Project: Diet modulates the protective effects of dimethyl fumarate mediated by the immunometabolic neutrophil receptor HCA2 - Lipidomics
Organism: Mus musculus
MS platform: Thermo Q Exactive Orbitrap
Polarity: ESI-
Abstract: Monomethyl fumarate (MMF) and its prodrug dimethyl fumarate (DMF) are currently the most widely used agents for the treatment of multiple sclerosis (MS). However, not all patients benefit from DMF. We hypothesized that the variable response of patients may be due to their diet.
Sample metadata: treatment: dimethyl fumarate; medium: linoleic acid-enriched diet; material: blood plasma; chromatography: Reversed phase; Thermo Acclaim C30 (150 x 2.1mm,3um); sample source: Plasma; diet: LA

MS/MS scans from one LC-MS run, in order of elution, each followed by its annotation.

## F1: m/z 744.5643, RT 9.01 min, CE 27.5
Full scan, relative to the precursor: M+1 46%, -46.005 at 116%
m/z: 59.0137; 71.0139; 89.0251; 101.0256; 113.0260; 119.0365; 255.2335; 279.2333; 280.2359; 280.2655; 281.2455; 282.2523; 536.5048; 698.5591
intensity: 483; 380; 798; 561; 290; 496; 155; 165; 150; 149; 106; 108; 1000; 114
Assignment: Composition C41H78NO10-; not identified further. (p = 0.99).
Peak assignments: 698.5591 C40H76NO8- loss of CH2O2 | 536.5048 C34H66NO3- | 280.2655 C18H34NO- | 279.2333 C18H31O2- | 255.2335 C16H31O2- | 119.0365 C4H7O4- | 113.0260 C5H5O3- | 101.0256 C4H5O3- | 89.0251 C3H5O3- | 71.0139 C3H3O2- | 59.0137 C2H3O2-

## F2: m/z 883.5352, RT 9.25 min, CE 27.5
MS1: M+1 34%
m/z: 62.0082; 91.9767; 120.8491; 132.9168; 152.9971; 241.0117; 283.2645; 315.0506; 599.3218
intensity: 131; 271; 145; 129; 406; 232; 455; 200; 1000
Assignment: Lipid PI 38:5 (C47H81O13P, [M-H]-); chains and positions are not fixed. (p = 0.92).
Peak assignments: 599.3218 C27H52O12P- | 283.2645 C18H35O2- | 241.0117 C6H10O8P- | 152.9971 C3H6O5P-

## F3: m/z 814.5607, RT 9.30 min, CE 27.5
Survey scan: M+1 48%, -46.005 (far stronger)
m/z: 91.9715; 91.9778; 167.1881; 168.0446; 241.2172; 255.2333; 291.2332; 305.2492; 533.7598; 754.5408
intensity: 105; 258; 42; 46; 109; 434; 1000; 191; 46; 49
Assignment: Fragments are those of a phosphatidylcholine. Mass fits PC 16:0_19:3, C43H80NO8P, as [M+HCOO]-.
Peak assignments: 754.5408 C42H77NO8P- loss of C2H4O2 | 305.2492 C20H33O2- | 291.2332 C19H31O2- | 255.2333 C16H31O2- | 241.2172 C15H29O2- | 168.0446 C4H11NO4P-

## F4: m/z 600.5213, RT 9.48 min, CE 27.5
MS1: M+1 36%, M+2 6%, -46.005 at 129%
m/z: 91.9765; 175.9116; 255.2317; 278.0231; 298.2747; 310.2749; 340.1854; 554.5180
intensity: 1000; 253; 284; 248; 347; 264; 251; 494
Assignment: Composition C35H70NO6-; not identified further. Class: Sphingolipids. (p = 1.00).
Peak assignments: 554.5180 C34H68NO4- loss of CH2O2 | 310.2749 C19H36NO2- | 298.2747 C18H36NO2-

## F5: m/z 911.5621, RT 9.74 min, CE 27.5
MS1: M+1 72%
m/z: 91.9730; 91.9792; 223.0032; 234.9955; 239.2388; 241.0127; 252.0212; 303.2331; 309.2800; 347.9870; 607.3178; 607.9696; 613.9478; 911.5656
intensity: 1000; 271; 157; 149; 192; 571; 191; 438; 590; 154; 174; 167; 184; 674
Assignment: [M-H]- of PI 20:1_20:4, C49H85O13P (rule-based lipid annotation). Double-bond positions are not determined.
Peak assignments: 911.5656 C49H84O13P- (precursor) | 309.2800 C20H37O2- | 303.2331 C20H31O2- | 241.0127 C6H10O8P- | 239.2388 C16H31O-

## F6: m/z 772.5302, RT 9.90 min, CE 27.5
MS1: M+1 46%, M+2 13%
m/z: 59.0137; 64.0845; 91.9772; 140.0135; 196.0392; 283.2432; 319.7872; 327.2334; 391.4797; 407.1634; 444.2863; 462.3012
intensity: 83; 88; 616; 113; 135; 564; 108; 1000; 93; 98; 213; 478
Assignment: Composition C45H75NO7P-; not identified further. Class: Glycerophospholipids. (p = 1.00).
Peak assignments: 283.2432 C21H31- | 196.0392 C5H11NO5P- | 59.0137 C2H3O2-

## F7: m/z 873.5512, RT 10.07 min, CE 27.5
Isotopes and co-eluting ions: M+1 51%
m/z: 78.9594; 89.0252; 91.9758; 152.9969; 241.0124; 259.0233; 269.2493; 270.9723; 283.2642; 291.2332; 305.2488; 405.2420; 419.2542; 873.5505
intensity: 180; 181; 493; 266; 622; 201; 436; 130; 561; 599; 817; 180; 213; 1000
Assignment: Lipid: PI 37:3 (C46H83O13P, [M-H]-).
Peak assignments: 873.5505 C46H82O13P- (precursor) | 305.2488 C20H33O2- | 291.2332 C19H31O2- | 283.2642 C18H35O2- | 269.2493 C17H33O2- | 259.0233 C6H12O9P- | 241.0124 C6H10O8P- | 152.9969 C3H6O5P- | 89.0252 C3H5O3- | 78.9594 O3P-

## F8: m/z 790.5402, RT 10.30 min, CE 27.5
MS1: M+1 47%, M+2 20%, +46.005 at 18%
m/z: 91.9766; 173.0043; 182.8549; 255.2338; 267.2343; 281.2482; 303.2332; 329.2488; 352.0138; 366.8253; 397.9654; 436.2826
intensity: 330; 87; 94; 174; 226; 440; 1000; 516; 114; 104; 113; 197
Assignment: Ion C45H77NO8P-, likely [M-H]- of C45H78NO8P; structure open. Class: Glycerophospholipids. (p = 0.94).
Peak assignments: 436.2826 C21H43NO6P- | 329.2488 C22H33O2- | 303.2332 C20H31O2- | 281.2482 C18H33O2- | 267.2343 C17H31O2- | 255.2338 C16H31O2-

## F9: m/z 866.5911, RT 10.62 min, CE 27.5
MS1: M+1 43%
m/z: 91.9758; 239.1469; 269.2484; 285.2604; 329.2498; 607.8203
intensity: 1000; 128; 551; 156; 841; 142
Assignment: Ion formula probably C48H85NO10P-.
Peak assignments: 329.2498 C22H33O2- | 285.2604 C21H33- | 269.2484 C17H33O2- | 239.1469 C17H19O-

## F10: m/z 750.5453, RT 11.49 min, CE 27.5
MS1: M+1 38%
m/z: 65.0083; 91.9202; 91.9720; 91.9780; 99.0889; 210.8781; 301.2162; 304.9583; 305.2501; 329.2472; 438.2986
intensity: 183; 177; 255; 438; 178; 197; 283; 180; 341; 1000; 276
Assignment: Ion C43H77NO7P-, likely [M-H]- of C43H78NO7P; structure open. Class: Glycerophospholipids. (p = 0.95).
Peak assignments: 438.2986 C21H45NO6P- | 329.2472 C22H33O2- | 305.2501 C20H33O2- | 301.2162 C20H29O2-

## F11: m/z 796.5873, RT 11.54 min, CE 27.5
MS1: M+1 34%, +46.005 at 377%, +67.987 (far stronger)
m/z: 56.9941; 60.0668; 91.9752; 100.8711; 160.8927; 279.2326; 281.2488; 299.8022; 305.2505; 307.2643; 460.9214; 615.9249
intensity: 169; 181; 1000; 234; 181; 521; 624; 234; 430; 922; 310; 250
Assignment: Ion C45H83NO8P-, likely [M-H]- of C45H84NO8P; structure open. (p = 0.94).
Peak assignments: 307.2643 C20H35O2- | 305.2505 C20H33O2- | 281.2488 C18H33O2- | 279.2326 C18H31O2-

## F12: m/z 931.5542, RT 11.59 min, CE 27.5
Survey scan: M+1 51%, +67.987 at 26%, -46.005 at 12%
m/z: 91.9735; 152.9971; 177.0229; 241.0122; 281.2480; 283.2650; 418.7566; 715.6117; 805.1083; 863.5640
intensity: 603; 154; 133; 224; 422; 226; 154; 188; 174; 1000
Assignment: Composition C46H85NaO15P-; not identified further. Another ion of the same compound would help confirm this. (p = 0.98).
Peak assignments: 283.2650 C18H35O2-

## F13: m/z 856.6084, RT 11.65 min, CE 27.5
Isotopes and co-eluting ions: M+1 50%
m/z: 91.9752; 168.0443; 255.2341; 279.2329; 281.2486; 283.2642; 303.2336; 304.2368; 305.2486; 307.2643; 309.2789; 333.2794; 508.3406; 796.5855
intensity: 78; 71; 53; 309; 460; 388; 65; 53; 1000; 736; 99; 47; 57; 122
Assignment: [M+HCOO]- of PC 38:3, C46H86NO8P (rule-based lipid annotation).
Peak assignments: 796.5855 C45H83NO8P- loss of C2H4O2 | 508.3406 C25H51NO7P- | 333.2794 C22H37O2- | 309.2789 C20H37O2- | 307.2643 C20H35O2- | 305.2486 C20H33O2- | 303.2336 C20H31O2- | 283.2642 C18H35O2- | 281.2486 C18H33O2- | 279.2329 C18H31O2- | 255.2341 C16H31O2- | 168.0443 C4H11NO4P-

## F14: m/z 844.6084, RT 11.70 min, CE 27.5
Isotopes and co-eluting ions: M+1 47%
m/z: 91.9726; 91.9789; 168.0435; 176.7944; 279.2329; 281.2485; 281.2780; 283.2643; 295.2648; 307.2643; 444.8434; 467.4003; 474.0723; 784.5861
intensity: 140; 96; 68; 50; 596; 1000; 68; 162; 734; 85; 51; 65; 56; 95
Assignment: Fragments are those of a phosphatidylcholine. Mass fits PC 18:1_19:1, C45H86NO8P, as [M+HCOO]-. Chain lengths come from the fragments; sn-positions and double-bond positions are open.
Peak assignments: 784.5861 C44H83NO8P- loss of C2H4O2 | 307.2643 C20H35O2- | 295.2648 C19H35O2- | 283.2643 C18H35O2- | 281.2485 C18H33O2- | 279.2329 C18H31O2- | 168.0435 C4H11NO4P-

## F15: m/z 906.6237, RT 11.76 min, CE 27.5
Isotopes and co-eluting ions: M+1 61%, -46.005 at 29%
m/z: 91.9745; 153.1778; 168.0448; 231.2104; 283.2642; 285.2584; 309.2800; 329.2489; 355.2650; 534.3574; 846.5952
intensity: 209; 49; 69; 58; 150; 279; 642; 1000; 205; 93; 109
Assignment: Composition C51H89NO10P-; not identified further. (p = 0.97).
Peak assignments: 534.3574 C27H53NO7P- | 329.2489 C22H33O2- | 309.2800 C20H37O2- | 285.2584 C21H33- | 283.2642 C18H35O2-

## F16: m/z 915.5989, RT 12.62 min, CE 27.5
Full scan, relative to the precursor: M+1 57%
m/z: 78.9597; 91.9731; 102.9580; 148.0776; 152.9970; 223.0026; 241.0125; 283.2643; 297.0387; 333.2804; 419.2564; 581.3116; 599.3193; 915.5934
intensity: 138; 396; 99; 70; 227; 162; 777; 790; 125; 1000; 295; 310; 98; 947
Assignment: Lipid: PI 18:0_22:3 (C49H89O13P, [M-H]-). Double-bond positions are not determined.
Peak assignments: 915.5934 C49H88O13P- (precursor) | 599.3193 C27H52O12P- | 581.3116 C27H50O11P- | 419.2564 C21H40O6P- | 333.2804 C22H37O2- | 297.0387 C9H14O9P- | 283.2643 C18H35O2- | 241.0125 C6H10O8P- | 223.0026 C6H8O7P- | 152.9970 C3H6O5P- | 78.9597 O3P-

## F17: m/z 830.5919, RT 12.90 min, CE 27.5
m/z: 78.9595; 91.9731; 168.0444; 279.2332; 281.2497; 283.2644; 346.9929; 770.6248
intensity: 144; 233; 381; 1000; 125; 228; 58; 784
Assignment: Ion C45H85NO10P-, likely [M+HCOO]- of C44H84NO8P; structure open. (p = 0.97).
Peak assignments: 283.2644 C18H35O2- | 281.2497 C18H33O2- | 279.2332 C18H31O2- | 168.0444 C4H11NO4P- | 78.9595 O3P-

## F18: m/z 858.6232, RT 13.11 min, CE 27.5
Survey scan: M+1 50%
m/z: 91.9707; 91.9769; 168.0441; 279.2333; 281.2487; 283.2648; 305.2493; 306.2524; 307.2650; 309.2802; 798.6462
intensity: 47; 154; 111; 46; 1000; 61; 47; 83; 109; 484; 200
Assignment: Ion C47H89NO10P-, likely [M+HCOO]- of C46H88NO8P; structure open. Class: Glycerophospholipids. (p = 0.94).
Peak assignments: 309.2802 C20H37O2- | 307.2650 C20H35O2- | 305.2493 C20H33O2- | 283.2648 C18H35O2- | 281.2487 C18H33O2- | 279.2333 C18H31O2- | 168.0441 C4H11NO4P-

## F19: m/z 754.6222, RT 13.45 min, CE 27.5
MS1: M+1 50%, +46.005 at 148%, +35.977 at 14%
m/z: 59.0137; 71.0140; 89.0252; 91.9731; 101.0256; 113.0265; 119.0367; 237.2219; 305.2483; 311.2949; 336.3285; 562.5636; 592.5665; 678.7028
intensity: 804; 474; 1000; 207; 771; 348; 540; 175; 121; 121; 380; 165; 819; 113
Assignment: Ion C44H84NO8-, likely [M-H]- of C44H85NO8; structure open. Class: Sphingolipids. (p = 0.97).
Peak assignments: 592.5665 C38H74NO3- | 562.5636 C37H72NO2- | 336.3285 C22H42NO- | 311.2949 C20H39O2- | 305.2483 C20H33O2- | 237.2219 C16H29O- | 119.0367 C4H7O4- | 101.0256 C4H5O3- | 89.0252 C3H5O3- | 71.0140 C3H3O2- | 59.0137 C2H3O2-

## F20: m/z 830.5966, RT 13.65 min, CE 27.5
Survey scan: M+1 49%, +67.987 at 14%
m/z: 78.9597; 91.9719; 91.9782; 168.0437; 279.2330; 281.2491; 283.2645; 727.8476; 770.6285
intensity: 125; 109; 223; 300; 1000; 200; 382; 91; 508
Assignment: Ion C45H85NO10P-, likely [M+HCOO]- of C44H84NO8P; structure open. (p = 0.96).
Peak assignments: 283.2645 C18H35O2- | 281.2491 C18H33O2- | 279.2330 C18H31O2- | 168.0437 C4H11NO4P- | 78.9597 O3P-

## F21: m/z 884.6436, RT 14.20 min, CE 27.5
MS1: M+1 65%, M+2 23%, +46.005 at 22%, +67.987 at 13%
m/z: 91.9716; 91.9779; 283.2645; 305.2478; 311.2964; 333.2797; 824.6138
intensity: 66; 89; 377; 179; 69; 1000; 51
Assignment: Fragments are those of a phosphatidylcholine. Mass fits PC 18:0_22:3, C48H90NO8P, as [M+HCOO]-. Chain lengths come from the fragments; sn-positions and double-bond positions are open.
Peak assignments: 824.6138 C47H87NO8P- loss of C2H4O2 | 333.2797 C22H37O2- | 311.2964 C20H39O2- | 305.2478 C20H33O2- | 283.2645 C18H35O2-

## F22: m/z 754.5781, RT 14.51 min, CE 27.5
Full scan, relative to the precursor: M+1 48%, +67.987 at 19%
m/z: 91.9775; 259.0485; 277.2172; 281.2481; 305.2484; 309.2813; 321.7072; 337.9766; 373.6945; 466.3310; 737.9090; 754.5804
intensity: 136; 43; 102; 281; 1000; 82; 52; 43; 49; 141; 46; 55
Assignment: Ion C43H81NO7P-, likely [M-H]- of C43H82NO7P; structure open. Class: Glycerophospholipids. (p = 0.92).
Peak assignments: 754.5804 C43H81NO7P- (precursor) | 466.3310 C23H49NO6P- | 309.2813 C20H37O2- | 305.2484 C20H33O2- | 281.2481 C18H33O2- | 277.2172 C18H29O2-

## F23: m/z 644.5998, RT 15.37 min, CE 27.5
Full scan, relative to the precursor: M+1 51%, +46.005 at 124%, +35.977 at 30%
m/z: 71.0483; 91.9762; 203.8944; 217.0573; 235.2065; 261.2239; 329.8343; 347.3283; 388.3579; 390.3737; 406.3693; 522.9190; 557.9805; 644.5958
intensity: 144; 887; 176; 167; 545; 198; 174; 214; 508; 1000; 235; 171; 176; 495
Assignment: Lipid Cer 42:3;O2 (C42H79NO3, [M-H]-); chains and positions are not fixed. (p = 1.00).
Peak assignments: 644.5958 C42H78NO3- (precursor) | 406.3693 C26H48NO2- | 390.3737 C26H48NO- | 388.3579 C26H46NO- | 261.2239 C18H29O- | 235.2065 C16H27O-

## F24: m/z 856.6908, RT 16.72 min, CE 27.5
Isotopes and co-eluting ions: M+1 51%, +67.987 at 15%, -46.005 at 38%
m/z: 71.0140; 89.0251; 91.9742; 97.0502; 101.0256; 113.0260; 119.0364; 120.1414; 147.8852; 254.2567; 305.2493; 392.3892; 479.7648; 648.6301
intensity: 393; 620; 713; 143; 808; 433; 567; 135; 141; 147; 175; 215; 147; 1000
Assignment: Composition C49H94NO10-; not identified further. Another ion of the same compound would help confirm this. (p = 0.93).
Peak assignments: 648.6301 C42H82NO3- | 392.3892 C26H50NO- | 305.2493 C20H33O2- | 119.0364 C4H7O4- | 113.0260 C5H5O3- | 101.0256 C4H5O3- | 89.0251 C3H5O3- | 71.0140 C3H3O2-

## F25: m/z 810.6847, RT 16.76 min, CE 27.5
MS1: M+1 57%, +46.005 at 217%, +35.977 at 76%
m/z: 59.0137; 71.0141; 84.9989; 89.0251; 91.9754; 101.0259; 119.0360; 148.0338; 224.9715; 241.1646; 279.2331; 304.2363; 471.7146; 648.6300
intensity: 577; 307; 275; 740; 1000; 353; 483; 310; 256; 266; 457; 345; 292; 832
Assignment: Ion C48H92NO8-, likely [M-H]- of C48H93NO8; structure open. Class: Sphingolipids. (p = 1.00).
Peak assignments: 648.6300 C42H82NO3- | 279.2331 C18H31O2- | 119.0360 C4H7O4- | 101.0259 C4H5O3- | 89.0251 C3H5O3- | 71.0141 C3H3O2- | 59.0137 C2H3O2-

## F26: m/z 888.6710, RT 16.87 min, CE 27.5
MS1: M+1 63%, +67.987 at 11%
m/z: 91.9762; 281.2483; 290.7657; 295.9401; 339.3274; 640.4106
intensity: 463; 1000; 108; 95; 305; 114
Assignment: Ion C49H95NO10P-, likely [M+HCOO]- of C48H94NO8P; structure open. Class: Glycerophospholipids. (p = 0.95).
Peak assignments: 339.3274 C22H43O2- | 281.2483 C18H33O2-

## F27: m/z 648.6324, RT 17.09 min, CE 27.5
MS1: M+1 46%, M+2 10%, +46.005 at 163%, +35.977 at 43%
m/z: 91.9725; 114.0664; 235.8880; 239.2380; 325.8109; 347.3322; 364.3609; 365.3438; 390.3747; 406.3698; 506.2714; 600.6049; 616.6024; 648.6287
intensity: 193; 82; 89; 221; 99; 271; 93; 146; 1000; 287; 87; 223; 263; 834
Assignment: Composition C42H82NO3-; not identified further. Class: Sphingolipids. (p = 1.00).
Peak assignments: 648.6287 C42H82NO3- (precursor) | 616.6024 C41H78NO2- loss of CH4O | 406.3698 C26H48NO2- | 390.3747 C26H48NO- | 365.3438 C24H45O2- | 364.3609 C24H46NO- | 347.3322 C24H43O- | 239.2380 C16H31O-
